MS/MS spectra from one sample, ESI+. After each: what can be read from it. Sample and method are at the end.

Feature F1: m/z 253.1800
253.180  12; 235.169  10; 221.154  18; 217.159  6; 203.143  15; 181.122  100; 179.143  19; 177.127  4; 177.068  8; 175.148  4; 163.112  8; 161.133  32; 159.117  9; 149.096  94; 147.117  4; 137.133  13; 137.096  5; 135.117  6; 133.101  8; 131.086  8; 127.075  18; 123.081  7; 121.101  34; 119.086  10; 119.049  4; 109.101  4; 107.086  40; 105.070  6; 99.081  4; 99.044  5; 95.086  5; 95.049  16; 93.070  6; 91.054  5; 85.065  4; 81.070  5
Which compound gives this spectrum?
C15H25O3+; most likely C15H24O3 as [M+H]+. No structure assigned. Elutes at 8.4 min.
Peaks:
81.070 = C6H9+ loss of C9H16O3
85.065 = C5H9O+ loss of C10H16O2
91.054 = C7H7+ loss of C8H18O3
93.070 = C7H9+ loss of C8H16O3
95.049 = C6H7O+ loss of C9H18O2
95.086 = C7H11+ loss of C8H14O3
99.044 = C5H7O2+ loss of C10H18O
99.081 = C6H11O+ loss of C9H14O2
105.070 = C8H9+ loss of C7H16O3
107.086 = C8H11+ loss of C7H14O3
109.101 = C8H13+ loss of C7H12O3
119.049 = C8H7O+ loss of C7H18O2
119.086 = C9H11+ loss of C6H14O3
121.101 = C9H13+ loss of C6H12O3
123.081 = C8H11O+ loss of C7H14O2
127.075 = C7H11O2+ loss of C8H14O
131.086 = C10H11+ loss of C5H14O3
133.101 = C10H13+ loss of C5H12O3
135.117 = C10H15+ loss of C5H10O3
137.096 = C9H13O+ loss of C6H12O2
137.133 = C10H17+ loss of C5H8O3
147.117 = C11H15+ loss of C4H10O3
149.096 = C10H13O+ loss of C5H12O2
159.117 = C12H15+ loss of C3H10O3
161.133 = C12H17+ loss of C3H8O3
163.112 = C11H15O+ loss of C4H10O2
175.148 = C13H19+ loss of C2H6O3
177.127 = C12H17O+ loss of C3H8O2
179.143 = C12H19O+ loss of C3H6O2
181.122 = C11H17O2+ loss of C4H8O
203.143 = C14H19O+ loss of CH6O2
217.159 = C15H21O+ loss of 2 H2O
221.154 = C14H21O2+ loss of CH4O
235.169 = C15H23O2+ loss of H2O
253.180 = precursor

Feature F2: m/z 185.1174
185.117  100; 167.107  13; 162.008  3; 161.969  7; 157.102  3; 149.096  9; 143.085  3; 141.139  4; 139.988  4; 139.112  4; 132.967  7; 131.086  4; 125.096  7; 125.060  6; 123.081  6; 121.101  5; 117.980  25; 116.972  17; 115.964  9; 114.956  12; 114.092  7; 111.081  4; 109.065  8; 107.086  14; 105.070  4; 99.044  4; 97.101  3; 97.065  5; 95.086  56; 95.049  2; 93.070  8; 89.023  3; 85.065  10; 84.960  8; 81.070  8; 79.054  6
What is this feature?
Ion formula C10H17O3+; adduct and structure open. Elutes at 8.5 min.
Peaks:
79.054 = C6H7+ loss of C4H10O3
81.070 = C6H9+ loss of C4H8O3
85.065 = C5H9O+ loss of C5H8O2
89.023 = C3H5O3+ loss of C7H12
93.070 = C7H9+ loss of C3H8O3
95.086 = C7H11+ loss of C3H6O3
97.065 = C6H9O+ loss of C4H8O2
97.101 = C7H13+ loss of C3H4O3
99.044 = C5H7O2+ loss of C5H10O
105.070 = C8H9+ loss of C2H8O3
107.086 = C8H11+ loss of C2H6O3
109.065 = C7H9O+ loss of C3H8O2
111.081 = C7H11O+ loss of C3H6O2
121.101 = C9H13+ loss of CH2O2 + H2O
123.081 = C8H11O+ loss of C2H6O2
125.060 = C7H9O2+ loss of C3H8O
125.096 = C8H13O+ loss of C2H4O2
131.086 = C10H11+ loss of 3 H2O
139.112 = C9H15O+ loss of CH2O2
149.096 = C10H13O+ loss of 2 H2O
167.107 = C10H15O2+ loss of H2O
185.117 = precursor

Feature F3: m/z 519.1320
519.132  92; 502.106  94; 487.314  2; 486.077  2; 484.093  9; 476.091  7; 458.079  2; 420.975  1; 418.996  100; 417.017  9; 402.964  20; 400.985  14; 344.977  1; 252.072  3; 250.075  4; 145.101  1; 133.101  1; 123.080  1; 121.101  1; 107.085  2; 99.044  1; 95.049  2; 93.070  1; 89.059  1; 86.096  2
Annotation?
Unknown. Elutes at 8.5 min.

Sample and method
Source given for the study: environmental samples
Acquired on: Q Exactive
Preparation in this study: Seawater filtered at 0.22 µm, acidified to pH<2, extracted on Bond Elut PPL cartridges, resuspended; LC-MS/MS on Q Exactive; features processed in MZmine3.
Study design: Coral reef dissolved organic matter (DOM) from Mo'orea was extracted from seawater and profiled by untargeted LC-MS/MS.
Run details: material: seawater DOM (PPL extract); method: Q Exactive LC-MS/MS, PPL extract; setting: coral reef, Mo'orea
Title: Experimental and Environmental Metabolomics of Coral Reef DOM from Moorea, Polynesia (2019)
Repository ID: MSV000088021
